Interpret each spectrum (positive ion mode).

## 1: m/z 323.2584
57.0701 57 C4H9+
69.0335 62 C4H5O+
69.0699 69 C5H9+
71.0491 49 C4H7O+
81.0700 263 C6H9+
85.0649 71 C5H9O+
93.0701 232 C7H9+
95.0857 194 C7H11+
97.0651 71 C6H9O+
99.0807 50 C6H11O+
105.0702 58 C8H9+
107.0858 150 C8H11+
109.1014 179 C8H13+
111.0807 51 C7H11O+
119.0857 79 C9H11+
121.1013 999 C9H13+
123.1169 552 C9H15+
125.0961 93 C8H13O+
133.1011 66 C10H13+
135.1167 88 C10H15+
139.1116 51 C9H15O+
145.1012 51 C11H13+
147.1169 83 C11H15+
149.1325 99 C11H17+
151.1118 59 C10H15O+
159.1167 57 C12H15+
161.1324 48 C12H17+
169.1222 75
177.1636 42
187.1479 60
201.1637 63
223.1693 89
287.2367 57 C20H31O+
293.2475 47
305.2474 184 C20H33O2+
323.2561 271 C20H35O3+ precursor
-> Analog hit: FA 18:2;O | [M+H]+ | delta +26.0157 | +C2H2. Likely C20H34O3, observed as [M+H]+. Reads as C2H2 more (two carbons and a double bond). The link is tentative. Retention 403 s.

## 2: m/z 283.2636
55.0545 255 C4H7+
57.0701 230 C4H9+
67.0543 120 C5H7+
69.0699 744 C5H9+
71.0491 90 C4H7O+
71.0855 102 C5H11+
81.0700 850 C6H9+
83.0856 500 C6H11+
85.0649 103 C5H9O+
93.0701 209 C7H9+
95.0858 999 C7H11+
97.0652 101 C6H9O+
97.1015 531 C7H13+
99.0807 126 C6H11O+
107.0858 237 C8H11+
109.1014 789 C8H13+
111.1170 235 C8H15+
113.0963 232 C7H13O+
121.1012 410 C9H13+
123.1169 425 C9H15+
125.0962 55 C8H13O+
127.1118 56 C8H15O+
135.1167 383 C10H15+
137.1324 374 C10H17+
139.1116 238 C9H15O+
149.1325 280 C11H17+
151.1482 148 C11H19+
153.1276 104 C10H17O+
163.1481 206
165.1638 165 C12H21+
177.1636 226
191.1792 293
247.2421 580 C18H31+
265.1799 66
265.2525 577 C18H33O+
283.2630 443 C18H35O2+ precursor
-> Ion C18H35O2+, likely [M+H]+ of C18H34O2; structure open. Retention 399 s.

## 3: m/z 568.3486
74.0965 64
87.0442 96 C4H7O2+
89.0598 999 C4H9O2+
93.0702 35
105.0702 896 C8H9+
119.0493 63 C8H7O+
121.0649 887 C8H9O+
130.1590 59
131.0705 33
131.0854 97 C10H11+
133.0859 640 C6H13O3+
147.0804 145 C10H11O+
149.0960 60 C10H13O+
165.0909 166 C10H13O2+
177.1120 201 C8H17O4+
209.1172 69 C12H17O3+
221.1382 35
223.1120 57 C16H15O+
225.1275 66 C16H17O+
251.1435 34
269.1535 205 C18H21O2+
313.1800 42
447.2581 118 C22H39O9+
551.3207 163 C30H47O9+
568.3482 32 C30H50NO9+ precursor
-> The ion is C30H50NO9+. Retention 414 s.

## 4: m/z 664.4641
57.0701 522 C4H9+
74.0965 31
87.0442 196 C4H7O2+
89.0599 999 C4H9O2+
121.0649 188 C8H9O+
130.1592 51
131.0702 76 C6H11O3+
133.0859 687 C6H13O3+
147.0805 115 C10H11O+
149.0959 36
165.0909 137 C10H13O2+
175.0967 48 C8H15O4+
177.1121 220 C8H17O4+
191.1064 40 C12H15O2+
209.1173 39
221.1388 49 C10H21O5+
233.1902 257 C16H25O+
259.2064 39
277.2163 343 C18H29O2+
321.2422 64 C20H33O3+
535.3085 67
647.4364 169 C34H63O11+
664.4639 192 C34H66NO11+ precursor
-> The ion is C34H66NO11+. Likely class: Benzene and substituted derivatives. Retention 402 s.

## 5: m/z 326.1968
57.0701 698 C4H9+
69.0699 35
74.0964 44
95.0858 68 C7H11+
97.0651 66 C6H9O+
101.0237 60 C4H5O3+
107.0859 41 C8H11+
111.0807 999 C7H11O+
119.0857 49 C9H11+
121.1013 47 C9H13+
123.1168 48 C9H15+
125.0961 46 C8H13O+
137.0960 32
151.1118 46 C10H15O+
161.0961 33
165.0910 46 C10H13O2+
179.1065 138 C11H15O2+
181.1585 41 C12H21O+
207.1015 355 C12H15O3+
223.1329 48 C13H19O3+
225.1122 112 C12H17O4+
281.1747 33
309.1698 96 C17H25O5+
326.1964 190 C17H28NO5+ precursor
-> Best ion formula, uncertain: C17H28NO5+. Retention 424 s.

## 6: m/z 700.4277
73.0649 36
74.0965 52
87.0442 166 C4H7O2+
89.0599 999 C4H9O2+
91.0542 37
93.0701 32
105.0702 819 C8H9+
119.0494 53 C8H7O+
121.0649 767 C8H9O+
130.1588 72
131.0702 67 C6H11O3+
131.0854 96 C10H11+
133.0859 701 C6H13O3+
147.0805 140 C10H11O+
149.0961 62 C10H13O+
165.0910 70 C10H13O2+
175.0967 43 C8H15O4+
177.1120 214 C8H17O4+
193.1228 31
209.1172 39
221.1384 39
223.1124 68 C16H15O+
225.1276 51 C16H17O+
251.1441 47 C18H19O+
269.1538 195 C18H21O2+
313.1799 43 C20H25O3+
683.3994 76 C36H59O12+
700.4269 57 C36H62NO12+ precursor
-> Ion C36H62NO12+, likely [M+NH4]+ of C36H58O12; structure open. Retention 413 s.

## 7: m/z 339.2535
69.0335 261 C4H5O+
69.0699 195 C5H9+
71.0492 475 C4H7O+
81.0700 939 C6H9+
85.0649 428 C5H9O+
93.0701 357 C7H9+
95.0858 763 C7H11+
97.0651 213 C6H9O+
105.0702 208 C8H9+
107.0858 470 C8H11+
109.1014 486 C8H13+
111.0807 212 C7H11O+
119.0857 296 C9H11+
121.1013 729 C9H13+
123.1169 999 C9H15+
125.0961 215 C8H13O+
133.1011 302 C10H13+
135.1167 268 C10H15+
137.0960 305 C9H13O+
139.1116 212 C9H15O+
141.0908 419 C8H13O2+
147.1168 278 C11H15+
149.1325 260 C11H17+
151.1118 213 C10H15O+
161.1324 211 C12H17+
163.1481 232 C12H19+
165.0910 883 C10H13O2+
181.1221 270 C11H17O2+
189.1636 574 C14H21+
207.1742 203 C14H23O+
239.1641 323 C14H23O3+
291.2319 311 C19H31O2+
303.2319 550 C20H31O2+
309.2428 231 C19H33O3+
321.2426 867 C20H33O3+
339.2531 626 C20H35O4+ precursor
-> The ion is C20H35O4+. Retention 407 s.

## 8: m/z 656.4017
74.0964 39
87.0443 132 C4H7O2+
89.0599 999 C4H9O2+
91.0543 37
93.0701 31
105.0702 878 C8H9+
119.0492 52 C8H7O+
121.0649 825 C8H9O+
130.1590 69
131.0703 59 C6H11O3+
131.0854 92 C10H11+
133.0859 633 C6H13O3+
147.0804 141 C10H11O+
149.0961 71 C10H13O+
165.0910 100 C10H13O2+
175.0964 32
177.1120 200 C8H17O4+
193.1221 31
209.1168 35
221.1387 45 C10H21O5+
223.1121 57 C16H15O+
225.1278 59 C16H17O+
251.1436 38
269.1537 204 C18H21O2+
313.1800 49 C20H25O3+
535.3098 34
639.3732 100 C34H55O11+
656.4035 45 C34H58NO11+ precursor
-> The ion is C34H58NO11+. Retention 413 s.

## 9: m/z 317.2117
67.0543 25
69.0335 34 C4H5O+
69.0699 31 C5H9+
81.0336 43 C5H5O+
81.0700 80 C6H9+
91.0544 28 C7H7+
93.0701 27 C7H9+
95.0494 137 C6H7O+
95.0858 35 C7H11+
97.0652 24
105.0701 29 C8H9+
107.0860 36 C8H11+
109.0652 19
109.1014 84 C8H13+
119.0857 51 C9H11+
121.1014 24
123.0806 28 C8H11O+
123.1169 296 C9H15+
135.0804 26 C9H11O+
137.0960 41 C9H13O+
139.0753 47 C8H11O2+
147.0806 37 C10H11O+
151.0759 57 C9H11O2+
151.1118 643 C10H15O+
153.0910 64 C9H13O2+
163.1117 25
165.0910 224 C10H13O2+
175.0754 20
193.0854 40 C11H13O3+
217.1588 31 C15H21O+
221.1536 66 C14H21O2+
299.2005 52 C20H27O2+
317.2108 999 C20H29O3+ precursor
-> The ion is C20H29O3+. Retention 410 s.

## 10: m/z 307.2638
57.0701 286 C4H9+
67.0543 100 C5H7+
69.0699 291 C5H9+
71.0491 150 C4H7O+
71.0856 282 C5H11+
81.0700 609 C6H9+
83.0857 102 C6H11+
85.0649 118 C5H9O+
89.0599 905
93.0702 190 C7H9+
95.0858 426 C7H11+
99.0807 103 C6H11O+
105.0703 112 C8H9+
107.0858 291 C8H11+
109.1014 427 C8H13+
111.0807 102 C7H11O+
111.1171 96 C8H15+
119.0857 154 C9H11+
121.1013 423 C9H13+
123.1169 999 C9H15+
127.1118 122 C8H15O+
133.0859 396
133.1011 157 C10H13+
135.1168 231 C10H15+
139.1116 189 C9H15O+
147.1166 126 C11H15+
149.1324 244 C11H17+
151.1117 96 C10H15O+
161.1324 126 C12H17+
167.1068 166 C10H15O2+
189.1640 113 C14H21+
195.1225 460
203.1795 119 C15H23+
219.1383 111
289.2520 114 C20H33O+
307.2632 241 C20H35O2+ precursor
-> The ion is C20H35O2+. Retention 411 s.

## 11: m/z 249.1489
59.0491 33
69.0698 47 C5H9+
72.0808 67
81.0700 135 C6H9+
83.0857 46 C6H11+
84.9598 220
93.0700 40 C7H9+
95.0858 125 C7H11+
102.9706 43
105.0699 32
107.0858 65 C8H11+
109.0653 41 C7H9O+
109.1014 91 C8H13+
111.0445 35
113.0234 74 C5H5O3+
119.0857 35
121.1012 207 C9H13+
123.0807 57 C8H11O+
123.1168 36 C9H15+
125.9863 102
133.1009 34
135.1168 49 C10H15+
137.1325 51 C10H17+
143.9968 172
161.1322 33
167.0127 43
175.0749 62 C11H11O2+
179.0702 373 C10H11O3+
189.1272 49 C13H17O+
193.0856 62 C11H13O3+
203.1431 52 C14H19O+
213.1272 66 C15H17O+
231.1381 892 C15H19O2+
231.1711 45
231.2108 34
249.1485 999 C15H21O3+ precursor
-> Ion C15H21O3+, likely [M+H]+ of C15H20O3; structure open. Retention 426 s.

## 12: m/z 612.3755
74.0965 45
87.0442 119 C4H7O2+
89.0599 999 C4H9O2+
91.0542 35
93.0702 33
105.0702 867 C8H9+
119.0493 66 C8H7O+
121.0649 844 C8H9O+
130.1590 55
131.0705 48 C6H11O3+
131.0854 106 C10H11+
133.0859 644 C6H13O3+
147.0804 153 C10H11O+
149.0961 63 C10H13O+
165.0909 122 C10H13O2+
177.1120 205 C8H17O4+
209.1171 49 C12H17O3+
221.1380 39
223.1118 56 C16H15O+
225.1274 62 C16H17O+
251.1433 43 C18H19O+
269.1536 203 C18H21O2+
313.1802 44 C20H25O3+
491.2837 60 C24H43O10+
595.3474 131 C32H51O10+
612.3771 48 C32H54NO10+ precursor
-> The ion is C32H54NO10+. Retention 414 s.

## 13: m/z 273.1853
69.0699 33 C5H9+
81.0700 38 C6H9+
93.0701 33 C7H9+
95.0856 39 C7H11+
105.0699 32 C8H9+
107.0856 33 C8H11+
109.0651 36 C7H9O+
111.0807 50 C7H11O+
119.0492 70 C8H7O+
119.0856 42 C9H11+
131.0853 34 C10H11+
133.1010 36 C10H13+
135.0803 41 C9H11O+
145.1011 81 C11H13+
157.1012 61 C12H13+
159.0804 45 C11H11O+
159.1167 45 C12H15+
171.1167 92 C13H15+
173.0959 52 C12H13O+
175.1116 59 C12H15O+
179.1067 40 C11H15O2+
185.0959 47 C13H13O+
185.1323 32 C14H17+
187.1116 41 C13H15O+
187.1476 52 C14H19+
189.1272 247 C13H17O+
191.1428 41 C13H19O+
197.1323 48 C15H17+
199.1116 40 C14H15O+
213.1636 69 C16H21+
215.1431 330 C15H19O+
231.1398 42
231.1744 226 C16H23O+
237.1637 41 C18H21+
255.1744 253 C18H23O+
273.1851 999 C18H25O2+ precursor
-> Ion C18H25O2+, likely [M+H]+ of C18H24O2; structure open. Retention 403 s.
Possible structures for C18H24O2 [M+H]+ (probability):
  4-oxo-beta-apo-13-carotenone, CC(=O)C=CC=C(C)C=CC1=C(C)C(=O)CCC1(C)C, p=0.30
  other, p=0.70

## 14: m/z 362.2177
55.0545 243 C4H7+
57.0338 260 C3H5O+
59.0492 150 C3H7O+
62.0600 65
67.0542 135 C5H7+
69.0335 118 C4H5O+
69.0699 274 C5H9+
71.0492 294 C4H7O+
73.0649 162 C4H9O+
74.0965 581
79.0543 87 C6H7+
81.0699 124 C6H9+
83.0491 67 C5H7O+
83.0856 64 C6H11+
85.0648 253 C5H9O+
87.0442 64 C4H7O2+
93.0700 133 C7H9+
95.0493 78 C6H7O+
95.0858 212 C7H11+
97.0651 794 C6H9O+
99.0443 999 C5H7O2+
99.0807 97 C6H11O+
101.0601 341 C5H9O2+
107.0858 83 C8H11+
109.0652 74 C7H9O+
109.1015 101 C8H13+
111.0806 226 C7H11O+
113.0599 500 C6H9O2+
114.0679 59
115.0756 168 C6H11O2+
121.1013 79 C9H13+
123.0804 203 C8H11O+
131.0702 147 C6H11O3+
141.0909 102 C8H13O2+
157.0861 189 C8H13O3+
179.1065 62 C11H15O2+
-> Best ion formula, uncertain: C17H32NO7+. Retention 399 s.

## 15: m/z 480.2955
72.0808 40
73.0647 33
74.0965 249
81.0699 33
87.0443 75 C4H7O2+
89.0599 903
91.0545 38
93.0702 83 C7H9+
95.0856 44 C7H11+
97.0651 67 C6H9O+
99.0443 37
105.0702 999 C8H9+
109.1019 35
111.0804 39
119.0494 48 C8H7O+
119.0858 35
121.0649 910 C8H9O+
123.0803 42 C8H11O+
125.0958 37
130.1590 289
131.0854 75 C10H11+
133.0859 575
147.0804 153 C10H11O+
149.0964 39
165.0909 337 C10H13O2+
177.1122 173
209.1168 112 C12H17O3+
223.1123 35
225.1279 37
265.2535 38
269.1538 176
271.1542 42 C14H23O5+
283.2632 54 C18H35O2+
315.1803 44 C16H27O6+
359.2065 472 C18H31O7+
463.2688 239 C26H39O7+
-> The ion is C26H42NO7+. Retention 416 s.

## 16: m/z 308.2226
81.0700 41 C6H9+
85.0649 32
95.0493 36
95.0858 68 C7H11+
105.0702 208 C8H9+
107.0856 32
109.0651 40 C7H9O+
109.1016 33
119.0857 36
121.1015 32
123.1168 44 C9H15+
131.0855 69 C10H11+
133.1012 32
155.0855 53 C12H11+
157.1010 46 C12H13+
159.0803 37
159.1169 35
161.1324 363 C12H17+
163.1481 124 C12H19+
171.1168 93
173.1325 61 C13H17+
175.1116 41 C12H15O+
187.1478 159 C14H19+
189.1272 307 C13H17O+
197.1323 32
205.1588 105 C14H21O+
215.1432 123 C15H19O+
227.1796 162 C17H23+
231.1747 85 C16H23O+
233.1537 101 C15H21O2+
245.1902 123 C17H25O+
255.1743 84 C18H23O+
273.1850 999 C18H25O2+
291.1956 768 C18H27O3+
308.2227 65 C18H30NO3+ precursor
-> Ion C18H30NO3+, likely [M+NH4]+ of C18H26O3; structure open. Retention 420 s.

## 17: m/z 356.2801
57.0701 427 C4H9+
74.0965 89
81.0701 35
83.0493 57 C5H7O+
85.0648 36
89.0599 262
93.0701 66 C7H9+
95.0859 37
109.1014 30
121.0649 422 C8H9O+
125.0961 74 C8H13O+
133.0859 133
139.0754 54 C8H11O2+
147.0807 36
165.0910 359 C10H13O2+
209.1163 37
227.1280 999 C12H19O4+
303.1953 31
321.2432 39
-> The ion is C20H38NO4+. Likely class: Benzene and substituted derivatives. Retention 410 s.

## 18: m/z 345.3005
67.0543 103 C5H7+
69.0699 374 C5H9+
81.0700 999 C6H9+
83.0856 214 C6H11+
85.0649 233 C5H9O+
93.0701 233 C7H9+
95.0858 896 C7H11+
97.1015 224 C7H13+
99.0807 150 C6H11O+
107.0858 315 C8H11+
109.1014 859 C8H13+
111.0807 117 C7H11O+
111.1171 193 C8H15+
121.1013 350 C9H13+
123.1169 601 C9H15+
127.1117 99 C8H15O+
135.1167 353 C10H15+
137.1324 364 C10H17+
139.1115 127 C9H15O+
149.1325 519 C11H17+
151.1482 140 C11H19+
153.1273 150 C10H17O+
161.1324 110 C12H17+
163.1481 255 C12H19+
167.1429 94 C11H19O+
177.1636 146 C13H21+
191.1790 144
205.1950 219
217.1954 105
223.2057 124
273.2576 165 C20H33+
279.2684 282 C19H35O+
291.2683 526 C20H35O+
309.2790 785 C20H37O2+
327.2901 154 C20H39O3+
345.3014 121 C20H41O4+ precursor
-> Ion C20H41O4+, likely [M+H]+ of C20H40O4; structure open. Retention 417 s.

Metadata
Study organism: Cyanobacteria
MS platform: Q Exactive
Preparation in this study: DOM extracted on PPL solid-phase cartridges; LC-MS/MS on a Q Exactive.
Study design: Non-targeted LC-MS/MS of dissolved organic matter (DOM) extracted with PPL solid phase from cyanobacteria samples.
Extract: PPL solid phase extraction
Material: dissolved organic matter PPL extract
Dataset: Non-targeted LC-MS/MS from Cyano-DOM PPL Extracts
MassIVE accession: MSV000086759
